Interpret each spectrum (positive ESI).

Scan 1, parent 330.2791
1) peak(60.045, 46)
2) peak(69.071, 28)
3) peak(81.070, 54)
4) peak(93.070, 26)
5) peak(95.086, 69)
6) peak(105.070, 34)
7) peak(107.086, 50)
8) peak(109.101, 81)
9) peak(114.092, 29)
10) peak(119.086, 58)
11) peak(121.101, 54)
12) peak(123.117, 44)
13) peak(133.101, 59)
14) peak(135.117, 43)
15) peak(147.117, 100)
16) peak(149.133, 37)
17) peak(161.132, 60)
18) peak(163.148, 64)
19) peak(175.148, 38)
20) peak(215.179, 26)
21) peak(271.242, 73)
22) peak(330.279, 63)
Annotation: Ion formula C22H36NO+; adduct and structure open. It comes off at 9.3 min.
Peak assignments: 60.045: C2H6NO+; 69.071: C5H9+; 81.070: C6H9+; 93.070: C7H9+; 95.086: C7H11+; 105.070: C8H9+; 107.086: C8H11+; 109.101: C8H13+; 114.092: C6H12NO+; 119.086: C9H11+; 149.133: C11H17+; 161.132: C12H17+; 163.148: C12H19+; 175.148: C13H19+; 215.179: C16H23+; 271.242: C20H31+ (C2H5NO lost); 330.279: precursor

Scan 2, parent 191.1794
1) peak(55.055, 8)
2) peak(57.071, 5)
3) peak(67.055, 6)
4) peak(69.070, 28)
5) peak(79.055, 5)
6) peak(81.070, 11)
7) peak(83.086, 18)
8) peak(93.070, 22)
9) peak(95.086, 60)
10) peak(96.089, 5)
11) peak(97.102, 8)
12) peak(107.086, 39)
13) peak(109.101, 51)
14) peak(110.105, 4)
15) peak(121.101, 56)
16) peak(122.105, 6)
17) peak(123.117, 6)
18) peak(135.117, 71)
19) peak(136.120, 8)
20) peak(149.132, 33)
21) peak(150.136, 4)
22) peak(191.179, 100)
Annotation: Ion formula C14H23+; adduct and structure open. It comes off at 9.3 min.
Peak assignments: 55.055: C4H7+; 57.071: C4H9+; 67.055: C5H7+; 69.070: C5H9+; 79.055: C6H7+; 81.070: C6H9+; 83.086: C6H11+; 93.070: C7H9+ (C7H14 lost); 95.086: C7H11+ (C7H12 lost); 97.102: C7H13+ (C7H10 lost); 107.086: C8H11+ (C6H12 lost); 109.101: C8H13+ (C6H10 lost); 149.132: C11H17+ (C3H6 lost); 191.179: precursor

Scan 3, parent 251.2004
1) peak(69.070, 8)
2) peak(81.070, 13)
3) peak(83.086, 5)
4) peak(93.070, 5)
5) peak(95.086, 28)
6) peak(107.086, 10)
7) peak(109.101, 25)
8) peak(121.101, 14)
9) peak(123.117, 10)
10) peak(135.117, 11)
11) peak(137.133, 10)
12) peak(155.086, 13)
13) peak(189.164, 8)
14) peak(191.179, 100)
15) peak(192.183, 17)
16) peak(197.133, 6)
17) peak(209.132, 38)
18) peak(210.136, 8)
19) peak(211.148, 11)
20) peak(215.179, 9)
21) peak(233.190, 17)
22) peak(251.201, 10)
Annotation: Ion C16H27O2+, likely [M+H]+ of C16H26O2; structure open. It comes off at 9.3 min.
Peak assignments: 69.070: C5H9+; 81.070: C6H9+; 83.086: C6H11+; 93.070: C7H9+; 95.086: C7H11+; 107.086: C8H11+; 109.101: C8H13+; 137.133: C10H17+; 189.164: C14H21+ (C2H6O2 lost); 191.179: C14H23+ (C2H4O2 lost); 215.179: C16H23+ (2 H2O lost); 233.190: C16H25O+ (H2O lost); 251.201: precursor
Structure candidates for C16H26O2 [M+H]+, most likely first: Sclareolide, CC1(C)CCCC2(C)C1CCC1(C)OC(=O)CC12, p=0.37; CC1CCC2C(C)(C)CCCC23CC(=O)OC13C, p=0.04; CC1CC2C(C)(C)CCCC2(C)C2CC(=O)OC12, p=0.04; CC1CCCC2(C)C1CCC(C)C21CCC(=O)O1, p=0.03; other, p=0.52

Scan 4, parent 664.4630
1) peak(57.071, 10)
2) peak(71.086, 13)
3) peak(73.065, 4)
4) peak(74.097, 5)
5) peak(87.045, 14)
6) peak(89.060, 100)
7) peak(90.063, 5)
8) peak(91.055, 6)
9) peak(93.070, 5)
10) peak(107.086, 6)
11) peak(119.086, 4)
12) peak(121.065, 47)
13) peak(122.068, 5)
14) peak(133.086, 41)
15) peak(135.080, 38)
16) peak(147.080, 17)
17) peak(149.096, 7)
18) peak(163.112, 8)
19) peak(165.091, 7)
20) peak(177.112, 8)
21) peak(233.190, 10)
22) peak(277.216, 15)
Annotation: Ion formula C34H66NO11+; adduct and structure open. It comes off at 9.3 min.
Peak assignments: 57.071: C4H9+; 71.086: C5H11+; 73.065: C4H9O+; 87.045: C4H7O2+; 89.060: C4H9O2+; 91.055: C7H7+; 93.070: C7H9+; 107.086: C8H11+; 119.086: C9H11+; 121.065: C8H9O+; 135.080: C9H11O+; 147.080: C10H11O+; 149.096: C10H13O+; 163.112: C11H15O+; 165.091: C10H13O2+; 177.112: C8H17O4+; 233.190: C16H25O+; 277.216: C18H29O2+

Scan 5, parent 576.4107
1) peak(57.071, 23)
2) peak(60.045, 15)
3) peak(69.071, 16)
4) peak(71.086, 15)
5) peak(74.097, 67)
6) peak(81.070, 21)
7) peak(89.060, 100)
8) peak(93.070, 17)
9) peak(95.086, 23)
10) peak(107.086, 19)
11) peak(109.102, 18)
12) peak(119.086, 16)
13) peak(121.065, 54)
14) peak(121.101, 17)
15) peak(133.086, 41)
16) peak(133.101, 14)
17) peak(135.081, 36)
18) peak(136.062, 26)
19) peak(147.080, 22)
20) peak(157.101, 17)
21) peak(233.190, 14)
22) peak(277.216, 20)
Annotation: Ion formula C30H58NO9+; adduct and structure open. It comes off at 9.4 min.
Peak assignments: 57.071: C4H9+; 69.071: C5H9+; 71.086: C5H11+; 81.070: C6H9+; 89.060: C4H9O2+; 93.070: C7H9+; 95.086: C7H11+; 107.086: C8H11+; 109.102: C8H13+; 119.086: C9H11+; 121.065: C8H9O+; 135.081: C9H11O+; 147.080: C10H11O+; 233.190: C16H25O+; 277.216: C18H29O2+

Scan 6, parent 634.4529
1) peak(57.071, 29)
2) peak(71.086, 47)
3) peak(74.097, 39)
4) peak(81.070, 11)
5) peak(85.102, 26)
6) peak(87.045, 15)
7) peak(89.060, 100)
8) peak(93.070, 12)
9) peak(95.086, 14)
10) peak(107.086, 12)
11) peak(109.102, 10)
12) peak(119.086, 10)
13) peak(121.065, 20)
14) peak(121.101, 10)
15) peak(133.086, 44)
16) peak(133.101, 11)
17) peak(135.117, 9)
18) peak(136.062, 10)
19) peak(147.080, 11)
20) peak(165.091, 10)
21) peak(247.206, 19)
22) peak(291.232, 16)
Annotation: Ion formula C33H64NO10+; adduct and structure open. It comes off at 9.4 min.
Peak assignments: 57.071: C4H9+; 71.086: C5H11+; 81.070: C6H9+; 85.102: C6H13+; 87.045: C4H7O2+; 89.060: C4H9O2+; 93.070: C7H9+; 95.086: C7H11+; 107.086: C8H11+; 109.102: C8H13+; 119.086: C9H11+; 121.065: C8H9O+; 147.080: C10H11O+; 165.091: C10H13O2+; 247.206: C17H27O+; 291.232: C19H31O2+

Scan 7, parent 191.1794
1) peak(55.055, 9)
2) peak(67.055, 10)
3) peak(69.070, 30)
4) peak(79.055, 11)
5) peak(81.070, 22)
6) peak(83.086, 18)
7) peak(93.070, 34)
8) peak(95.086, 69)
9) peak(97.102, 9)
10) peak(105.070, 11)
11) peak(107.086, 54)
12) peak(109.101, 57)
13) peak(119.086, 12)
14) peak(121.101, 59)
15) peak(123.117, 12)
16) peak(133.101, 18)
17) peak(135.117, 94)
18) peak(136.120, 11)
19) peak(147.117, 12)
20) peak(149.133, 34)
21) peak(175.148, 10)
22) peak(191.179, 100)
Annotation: Ion formula C14H23+; adduct and structure open. It comes off at 9.4 min.
Peak assignments: 55.055: C4H7+; 67.055: C5H7+; 69.070: C5H9+; 79.055: C6H7+; 81.070: C6H9+; 83.086: C6H11+; 93.070: C7H9+ (C7H14 lost); 95.086: C7H11+ (C7H12 lost); 97.102: C7H13+ (C7H10 lost); 105.070: C8H9+ (C6H14 lost); 107.086: C8H11+ (C6H12 lost); 109.101: C8H13+ (C6H10 lost); 119.086: C9H11+ (C5H12 lost); 149.133: C11H17+ (C3H6 lost); 175.148: C13H19+ (CH4 lost); 191.179: precursor

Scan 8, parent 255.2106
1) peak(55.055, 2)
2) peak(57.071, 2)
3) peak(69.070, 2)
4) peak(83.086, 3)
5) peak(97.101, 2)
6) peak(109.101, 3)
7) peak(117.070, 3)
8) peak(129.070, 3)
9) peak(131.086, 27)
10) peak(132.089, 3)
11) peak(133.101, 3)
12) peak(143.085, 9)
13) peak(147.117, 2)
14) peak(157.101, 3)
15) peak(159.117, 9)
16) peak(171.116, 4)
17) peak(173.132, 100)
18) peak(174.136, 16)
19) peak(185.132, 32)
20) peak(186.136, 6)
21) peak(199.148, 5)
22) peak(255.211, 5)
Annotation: Ion formula C19H27+; adduct and structure open. It comes off at 9.4 min.
Peak assignments: 143.085: C11H11+; 185.132: C14H17+ (C5H10 lost); 199.148: C15H19+ (C4H8 lost); 255.211: precursor
Structure candidates, most likely first: 18-Norabieta-8,11,13-trien-4-ol, CC(C)c1ccc2c(c1)CCC1C(C)(O)CCCC21C as [M+H-H2O]+, p=0.38; C=C1CCCC2(C)c3ccc(C(C)C)cc3CCC12 as [M+H]+, p=0.17; CC1=CCC2(C)c3ccc(C(C)C)cc3CCC2C1 as [M+H]+, p=0.04; other, p=0.41

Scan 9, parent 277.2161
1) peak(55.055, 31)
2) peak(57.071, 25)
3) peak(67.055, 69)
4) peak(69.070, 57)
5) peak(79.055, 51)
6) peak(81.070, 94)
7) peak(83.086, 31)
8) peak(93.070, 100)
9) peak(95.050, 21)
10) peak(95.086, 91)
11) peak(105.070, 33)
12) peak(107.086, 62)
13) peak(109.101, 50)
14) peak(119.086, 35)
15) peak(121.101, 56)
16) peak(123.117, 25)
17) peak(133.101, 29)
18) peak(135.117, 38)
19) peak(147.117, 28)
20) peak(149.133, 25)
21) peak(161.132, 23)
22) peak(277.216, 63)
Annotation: Ion formula C18H29O2+; adduct and structure open. Class: Fatty Acyls. Co-elutes with scan 5, which gives this ion as a fragment: possibly formed in the source. It comes off at 9.4 min.
Peak assignments: 55.055: C4H7+; 57.071: C4H9+; 67.055: C5H7+; 69.070: C5H9+; 79.055: C6H7+; 81.070: C6H9+; 83.086: C6H11+; 93.070: C7H9+; 95.050: C6H7O+; 95.086: C7H11+; 105.070: C8H9+; 107.086: C8H11+; 109.101: C8H13+; 119.086: C9H11+; 149.133: C11H17+; 161.132: C12H17+; 277.216: precursor

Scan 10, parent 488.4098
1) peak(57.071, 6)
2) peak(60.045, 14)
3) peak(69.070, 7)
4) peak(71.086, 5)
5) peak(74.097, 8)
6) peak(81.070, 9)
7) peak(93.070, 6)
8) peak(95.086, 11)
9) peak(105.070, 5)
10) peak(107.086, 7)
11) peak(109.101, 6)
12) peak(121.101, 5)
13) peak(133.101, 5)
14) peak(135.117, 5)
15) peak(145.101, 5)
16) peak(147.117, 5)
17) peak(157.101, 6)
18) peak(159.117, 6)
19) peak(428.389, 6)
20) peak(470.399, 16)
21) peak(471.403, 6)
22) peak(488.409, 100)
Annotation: Ion formula C31H54NO3+; adduct and structure open. It comes off at 9.4 min.
Peak assignments: 57.071: C4H9+; 69.070: C5H9+; 71.086: C5H11+; 81.070: C6H9+; 93.070: C7H9+; 95.086: C7H11+; 105.070: C8H9+; 107.086: C8H11+; 109.101: C8H13+; 428.389: C29H50NO+ (C2H4O2 lost); 470.399: C31H52NO2+ (H2O lost); 488.409: precursor

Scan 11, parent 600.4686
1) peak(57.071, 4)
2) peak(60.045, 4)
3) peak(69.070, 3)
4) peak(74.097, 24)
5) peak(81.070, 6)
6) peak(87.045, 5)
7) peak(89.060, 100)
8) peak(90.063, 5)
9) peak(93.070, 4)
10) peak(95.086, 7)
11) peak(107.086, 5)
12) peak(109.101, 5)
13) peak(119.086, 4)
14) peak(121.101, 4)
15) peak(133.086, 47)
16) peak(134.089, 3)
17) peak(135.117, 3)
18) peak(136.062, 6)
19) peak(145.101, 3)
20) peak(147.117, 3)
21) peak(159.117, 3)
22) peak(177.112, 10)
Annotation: Ion formula C30H66NO10+; adduct and structure open. It comes off at 9.5 min.
Peak assignments: 57.071: C4H9+; 81.070: C6H9+; 87.045: C4H7O2+; 89.060: C4H9O2+; 95.086: C7H11+; 107.086: C8H11+; 109.101: C8H13+; 177.112: C8H17O4+

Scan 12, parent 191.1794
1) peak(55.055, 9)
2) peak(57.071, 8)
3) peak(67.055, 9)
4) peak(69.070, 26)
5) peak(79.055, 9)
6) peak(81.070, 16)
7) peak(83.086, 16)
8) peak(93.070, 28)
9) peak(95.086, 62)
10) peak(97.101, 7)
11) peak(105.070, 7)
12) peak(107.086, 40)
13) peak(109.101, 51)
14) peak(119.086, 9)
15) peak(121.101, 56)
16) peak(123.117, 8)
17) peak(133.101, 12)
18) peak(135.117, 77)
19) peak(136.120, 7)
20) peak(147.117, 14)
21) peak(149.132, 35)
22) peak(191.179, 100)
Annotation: Ion formula C14H23+; adduct and structure open. May be an in-source fragment. It comes off at 9.5 min.
Peak assignments: 55.055: C4H7+; 57.071: C4H9+; 67.055: C5H7+; 69.070: C5H9+; 79.055: C6H7+; 81.070: C6H9+; 83.086: C6H11+; 93.070: C7H9+ (C7H14 lost); 95.086: C7H11+ (C7H12 lost); 97.101: C7H13+ (C7H10 lost); 105.070: C8H9+ (C6H14 lost); 107.086: C8H11+ (C6H12 lost); 109.101: C8H13+ (C6H10 lost); 119.086: C9H11+ (C5H12 lost); 149.132: C11H17+ (C3H6 lost); 191.179: precursor

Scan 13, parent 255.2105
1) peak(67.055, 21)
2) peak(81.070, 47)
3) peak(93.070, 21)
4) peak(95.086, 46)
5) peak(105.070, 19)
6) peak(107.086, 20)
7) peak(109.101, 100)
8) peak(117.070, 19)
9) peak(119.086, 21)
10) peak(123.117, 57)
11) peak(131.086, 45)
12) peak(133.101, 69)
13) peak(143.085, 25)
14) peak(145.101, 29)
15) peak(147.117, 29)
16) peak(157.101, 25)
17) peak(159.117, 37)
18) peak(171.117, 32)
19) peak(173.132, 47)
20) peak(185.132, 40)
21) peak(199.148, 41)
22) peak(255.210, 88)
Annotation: Ion formula C19H27+; adduct and structure open. It comes off at 9.5 min.
Peak assignments: 67.055: C5H7+; 81.070: C6H9+; 93.070: C7H9+; 95.086: C7H11+; 105.070: C8H9+; 107.086: C8H11+; 109.101: C8H13+; 117.070: C9H9+; 119.086: C9H11+; 143.085: C11H11+; 185.132: C14H17+ (C5H10 lost); 199.148: C15H19+ (C4H8 lost); 255.210: precursor

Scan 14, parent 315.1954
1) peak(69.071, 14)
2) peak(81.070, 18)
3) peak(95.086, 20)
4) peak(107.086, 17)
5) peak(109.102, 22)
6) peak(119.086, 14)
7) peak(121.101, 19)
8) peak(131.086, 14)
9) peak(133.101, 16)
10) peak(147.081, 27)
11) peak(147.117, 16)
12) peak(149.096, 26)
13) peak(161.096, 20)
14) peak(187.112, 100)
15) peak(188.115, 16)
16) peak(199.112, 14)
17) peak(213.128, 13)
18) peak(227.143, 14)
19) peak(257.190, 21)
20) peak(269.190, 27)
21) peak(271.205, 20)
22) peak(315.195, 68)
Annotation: Ion formula C20H27O3+; adduct and structure open. Class: Prenol lipids. It comes off at 9.5 min.
Peak assignments: 69.071: C5H9+; 81.070: C6H9+; 95.086: C7H11+; 107.086: C8H11+; 109.102: C8H13+; 119.086: C9H11+; 147.081: C10H11O+; 149.096: C10H13O+; 161.096: C11H13O+; 187.112: C13H15O+; 199.112: C14H15O+; 213.128: C15H17O+; 227.143: C16H19O+ (C4H8O2 lost); 257.190: C18H25O+ (C2H2O2 lost); 269.190: C19H25O+ (CH2O2 lost); 315.195: precursor

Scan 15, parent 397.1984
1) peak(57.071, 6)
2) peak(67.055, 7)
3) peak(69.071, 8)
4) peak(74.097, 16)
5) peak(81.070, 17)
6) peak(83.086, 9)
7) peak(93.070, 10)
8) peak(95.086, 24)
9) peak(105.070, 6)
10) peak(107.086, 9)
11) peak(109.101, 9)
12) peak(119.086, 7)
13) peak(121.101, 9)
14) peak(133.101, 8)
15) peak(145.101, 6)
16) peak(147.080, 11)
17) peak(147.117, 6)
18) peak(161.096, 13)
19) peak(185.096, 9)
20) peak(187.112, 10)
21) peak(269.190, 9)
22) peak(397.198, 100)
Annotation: Ion C22H30NaO5+, likely [M+Na]+ of C22H30O5; structure open. It comes off at 9.6 min.
Peak assignments: 57.071: C4H9+; 67.055: C5H7+; 69.071: C5H9+; 81.070: C6H9+; 83.086: C6H11+; 93.070: C7H9+; 95.086: C7H11+; 105.070: C8H9+; 107.086: C8H11+; 109.101: C8H13+; 119.086: C9H11+; 147.080: C10H11O+; 161.096: C11H13O+; 185.096: C13H13O+; 187.112: C13H15O+; 269.190: C19H25O+; 397.198: precursor

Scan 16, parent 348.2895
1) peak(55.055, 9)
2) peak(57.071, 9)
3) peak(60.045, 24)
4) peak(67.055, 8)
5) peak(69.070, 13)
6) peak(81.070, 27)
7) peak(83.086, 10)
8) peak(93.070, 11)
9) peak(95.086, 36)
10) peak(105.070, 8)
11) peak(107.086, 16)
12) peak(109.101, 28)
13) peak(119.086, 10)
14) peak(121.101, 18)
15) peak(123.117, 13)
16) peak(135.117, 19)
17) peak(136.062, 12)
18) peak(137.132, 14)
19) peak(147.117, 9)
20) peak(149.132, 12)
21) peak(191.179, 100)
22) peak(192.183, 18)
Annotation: Ion formula C22H38NO2+; adduct and structure open. It comes off at 9.6 min.
Peak assignments: 55.055: C4H7+; 57.071: C4H9+; 60.045: C2H6NO+; 67.055: C5H7+; 69.070: C5H9+; 81.070: C6H9+; 83.086: C6H11+; 93.070: C7H9+; 95.086: C7H11+; 105.070: C8H9+; 107.086: C8H11+; 109.101: C8H13+; 119.086: C9H11+; 137.132: C10H17+; 149.132: C11H17+; 191.179: C14H23+

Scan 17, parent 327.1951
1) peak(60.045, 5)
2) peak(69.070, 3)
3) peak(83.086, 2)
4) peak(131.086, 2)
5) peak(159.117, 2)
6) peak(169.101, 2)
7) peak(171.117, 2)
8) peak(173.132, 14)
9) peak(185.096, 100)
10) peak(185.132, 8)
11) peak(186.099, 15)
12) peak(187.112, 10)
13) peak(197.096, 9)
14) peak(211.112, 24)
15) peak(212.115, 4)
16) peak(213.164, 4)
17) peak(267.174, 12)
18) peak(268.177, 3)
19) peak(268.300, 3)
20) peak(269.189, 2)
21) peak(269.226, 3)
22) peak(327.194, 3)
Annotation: Ion formula C21H27O3+; adduct and structure open. It comes off at 9.6 min.
Peak assignments: 185.096: C13H13O+; 185.132: C14H17+; 187.112: C13H15O+; 197.096: C14H13O+; 211.112: C15H15O+; 267.174: C19H23O+ (C2H4O2 lost); 327.194: precursor

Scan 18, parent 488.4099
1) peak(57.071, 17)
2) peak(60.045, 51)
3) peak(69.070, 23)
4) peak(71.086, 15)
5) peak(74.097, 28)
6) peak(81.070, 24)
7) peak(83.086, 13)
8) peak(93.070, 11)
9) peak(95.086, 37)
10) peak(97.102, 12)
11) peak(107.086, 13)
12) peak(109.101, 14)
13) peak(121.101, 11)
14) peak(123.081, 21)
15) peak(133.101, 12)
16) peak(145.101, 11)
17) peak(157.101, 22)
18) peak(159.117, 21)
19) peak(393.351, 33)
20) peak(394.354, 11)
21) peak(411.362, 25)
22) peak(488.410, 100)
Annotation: Ion formula C31H54NO3+; adduct and structure open. It comes off at 9.6 min.
Peak assignments: 57.071: C4H9+; 69.070: C5H9+; 71.086: C5H11+; 81.070: C6H9+; 83.086: C6H11+; 93.070: C7H9+; 95.086: C7H11+; 97.102: C7H13+; 107.086: C8H11+; 109.101: C8H13+; 123.081: C8H11O+; 393.351: C29H45+ (C2H9NO3 lost); 411.362: C29H47O+ (C2H7NO2 lost); 488.410: precursor

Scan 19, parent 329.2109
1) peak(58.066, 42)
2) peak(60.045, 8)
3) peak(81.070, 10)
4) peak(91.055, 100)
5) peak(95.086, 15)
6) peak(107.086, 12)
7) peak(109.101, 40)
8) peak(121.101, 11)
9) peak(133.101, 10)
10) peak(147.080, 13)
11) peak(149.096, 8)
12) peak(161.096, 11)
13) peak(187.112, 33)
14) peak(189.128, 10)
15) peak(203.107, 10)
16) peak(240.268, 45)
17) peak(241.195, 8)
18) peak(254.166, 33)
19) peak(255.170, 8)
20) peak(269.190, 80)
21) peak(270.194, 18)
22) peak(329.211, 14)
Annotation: Ion formula C21H29O3+; adduct and structure open. It comes off at 9.6 min.
Peak assignments: 81.070: C6H9+; 91.055: C7H7+; 95.086: C7H11+; 107.086: C8H11+; 109.101: C8H13+; 147.080: C10H11O+; 149.096: C10H13O+; 161.096: C11H13O+; 187.112: C13H15O+; 189.128: C13H17O+; 203.107: C13H15O2+; 241.195: C18H25+ (C3H4O3 lost); 254.166: C18H22O+•; 269.190: C19H25O+ (C2H4O2 lost); 329.211: precursor

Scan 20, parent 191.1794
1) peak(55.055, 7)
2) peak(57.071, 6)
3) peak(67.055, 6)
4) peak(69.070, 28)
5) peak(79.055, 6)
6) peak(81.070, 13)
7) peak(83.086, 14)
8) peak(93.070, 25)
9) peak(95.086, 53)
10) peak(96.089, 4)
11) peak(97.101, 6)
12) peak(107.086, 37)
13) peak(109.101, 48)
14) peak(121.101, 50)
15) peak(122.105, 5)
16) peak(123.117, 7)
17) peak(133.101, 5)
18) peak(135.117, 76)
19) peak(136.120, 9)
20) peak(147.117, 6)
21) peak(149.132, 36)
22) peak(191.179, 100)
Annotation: Ion formula C14H23+; adduct and structure open. It comes off at 9.6 min.
Peak assignments: 55.055: C4H7+; 57.071: C4H9+; 67.055: C5H7+; 69.070: C5H9+; 79.055: C6H7+; 81.070: C6H9+; 83.086: C6H11+; 93.070: C7H9+ (C7H14 lost); 95.086: C7H11+ (C7H12 lost); 97.101: C7H13+ (C7H10 lost); 107.086: C8H11+ (C6H12 lost); 109.101: C8H13+ (C6H10 lost); 149.132: C11H17+ (C3H6 lost); 191.179: precursor

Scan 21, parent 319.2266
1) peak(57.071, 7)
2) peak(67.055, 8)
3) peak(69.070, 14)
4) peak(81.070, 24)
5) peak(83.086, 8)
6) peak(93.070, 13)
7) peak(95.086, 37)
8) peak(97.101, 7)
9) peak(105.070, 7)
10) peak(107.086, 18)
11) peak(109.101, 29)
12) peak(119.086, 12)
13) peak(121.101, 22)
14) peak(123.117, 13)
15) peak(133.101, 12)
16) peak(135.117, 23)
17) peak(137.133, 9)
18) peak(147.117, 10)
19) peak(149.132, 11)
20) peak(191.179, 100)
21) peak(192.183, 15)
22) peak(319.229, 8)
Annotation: Ion C20H31O3+, likely [M+H]+ of C20H30O3; structure open. It comes off at 9.6 min.
Peak assignments: 57.071: C4H9+; 67.055: C5H7+; 69.070: C5H9+; 81.070: C6H9+; 83.086: C6H11+; 93.070: C7H9+; 95.086: C7H11+; 97.101: C7H13+; 105.070: C8H9+; 107.086: C8H11+; 109.101: C8H13+; 119.086: C9H11+; 137.133: C10H17+; 149.132: C11H17+; 191.179: C14H23+; 319.229: precursor
Structure candidates for C20H30O3 [M+H]+, most likely first: CC1(C)CCCC2(C)C1CCC1(C)OC(C(C=O)=CC=O)CC12, p=0.29; CC1=CC(=O)OC12CC1C(C)(CCC3C(C)(C)CCCC31C)O2, p=0.06; Zerumin A, C=C1CCC2C(C)(C)CCCC2(C)C1CC=C(C=O)CC(=O)O, p=0.04; Coronarin D, C=C1CCC2C(C)(C)CCCC2(C)C1CC=C1CC(O)OC1=O, p=0.04; other, p=0.57

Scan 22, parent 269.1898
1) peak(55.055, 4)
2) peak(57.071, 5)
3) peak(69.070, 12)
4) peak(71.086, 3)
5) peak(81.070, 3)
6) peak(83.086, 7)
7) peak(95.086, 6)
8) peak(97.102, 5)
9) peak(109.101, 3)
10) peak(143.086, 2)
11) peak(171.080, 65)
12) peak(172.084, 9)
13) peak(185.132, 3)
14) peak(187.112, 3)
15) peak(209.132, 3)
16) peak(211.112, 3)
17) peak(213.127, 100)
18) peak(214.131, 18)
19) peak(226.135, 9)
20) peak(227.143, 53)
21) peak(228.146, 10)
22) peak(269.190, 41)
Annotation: Ion formula C19H25O+; adduct and structure open. May be an in-source fragment. It comes off at 9.6 min.
Peak assignments: 57.071: C4H9+; 69.070: C5H9+; 83.086: C6H11+; 95.086: C7H11+; 97.102: C7H13+; 171.080: C12H11O+ (C7H14 lost); 213.127: C15H17O+ (C4H8 lost); 227.143: C16H19O+ (C3H6 lost); 269.190: precursor

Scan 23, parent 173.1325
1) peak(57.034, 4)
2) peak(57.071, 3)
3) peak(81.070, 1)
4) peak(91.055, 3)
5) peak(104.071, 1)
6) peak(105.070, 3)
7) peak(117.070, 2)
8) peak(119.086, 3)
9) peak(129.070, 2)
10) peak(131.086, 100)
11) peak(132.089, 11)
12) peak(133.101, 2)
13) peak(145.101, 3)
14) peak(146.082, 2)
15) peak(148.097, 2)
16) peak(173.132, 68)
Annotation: Ion formula C13H17+; adduct and structure open. It comes off at 9.7 min.

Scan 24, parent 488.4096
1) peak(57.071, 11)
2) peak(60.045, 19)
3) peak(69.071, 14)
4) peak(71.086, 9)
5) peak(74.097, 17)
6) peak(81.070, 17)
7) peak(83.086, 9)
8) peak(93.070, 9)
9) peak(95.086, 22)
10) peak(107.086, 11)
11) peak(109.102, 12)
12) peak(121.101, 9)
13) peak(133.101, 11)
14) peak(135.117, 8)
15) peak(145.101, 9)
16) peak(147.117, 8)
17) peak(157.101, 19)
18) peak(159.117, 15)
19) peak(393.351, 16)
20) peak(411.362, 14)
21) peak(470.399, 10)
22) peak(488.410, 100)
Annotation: Ion formula C31H54NO3+; adduct and structure open. It comes off at 9.7 min.
Peak assignments: 57.071: C4H9+; 69.071: C5H9+; 71.086: C5H11+; 81.070: C6H9+; 83.086: C6H11+; 93.070: C7H9+; 95.086: C7H11+; 107.086: C8H11+; 109.102: C8H13+; 393.351: C29H45+ (C2H9NO3 lost); 411.362: C29H47O+ (C2H7NO2 lost); 470.399: C31H52NO2+ (H2O lost); 488.410: precursor

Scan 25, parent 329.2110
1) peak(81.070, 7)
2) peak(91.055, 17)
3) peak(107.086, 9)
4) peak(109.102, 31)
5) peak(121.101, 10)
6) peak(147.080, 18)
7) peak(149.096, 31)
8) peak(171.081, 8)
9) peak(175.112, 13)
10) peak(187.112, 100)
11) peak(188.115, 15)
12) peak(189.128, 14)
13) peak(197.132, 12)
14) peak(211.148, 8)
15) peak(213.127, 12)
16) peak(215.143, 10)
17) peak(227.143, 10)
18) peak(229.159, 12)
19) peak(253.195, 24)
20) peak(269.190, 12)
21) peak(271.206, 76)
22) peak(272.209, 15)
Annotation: Level 3: related to the [M+H-H2O]+ ion of 7-hydroxy-1,4a-dimethyl-9-oxo-7-propan-2-yl-2,3,4,4b,5,6,10,10a-octahydrophenanthrene-1-carboxylic acid, CC(C)C1(O)C=C2C(=O)CC3C(C)(C(=O)O)CCCC3(C)C2CC1, with +C (+12.0000 Da). That gives C21H29O3+. The link is tentative. It comes off at 9.7 min.
Peak assignments: 81.070: C6H9+; 107.086: C8H11+; 109.102: C8H13+; 147.080: C10H11O+; 149.096: C10H13O+; 175.112: C12H15O+; 187.112: C13H15O+; 189.128: C13H17O+; 197.132: C15H17+; 211.148: C16H19+; 213.127: C15H17O+; 215.143: C15H19O+; 227.143: C16H19O+; 229.159: C16H21O+; 253.195: C19H25+ (C2H4O3 lost); 271.206: C19H27O+ (C2H2O2 lost)

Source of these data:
Source given for the study: environmental samples
Mass spectrometer: Q Exactive HF
Preparation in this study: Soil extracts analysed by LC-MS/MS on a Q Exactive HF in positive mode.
Sample metadata: material: forest soil; setting: forest; method: positive mode LC-MS/MS, Q Exactive HF
Data set: Tuebingen Forest Soil Meta-Metabolome
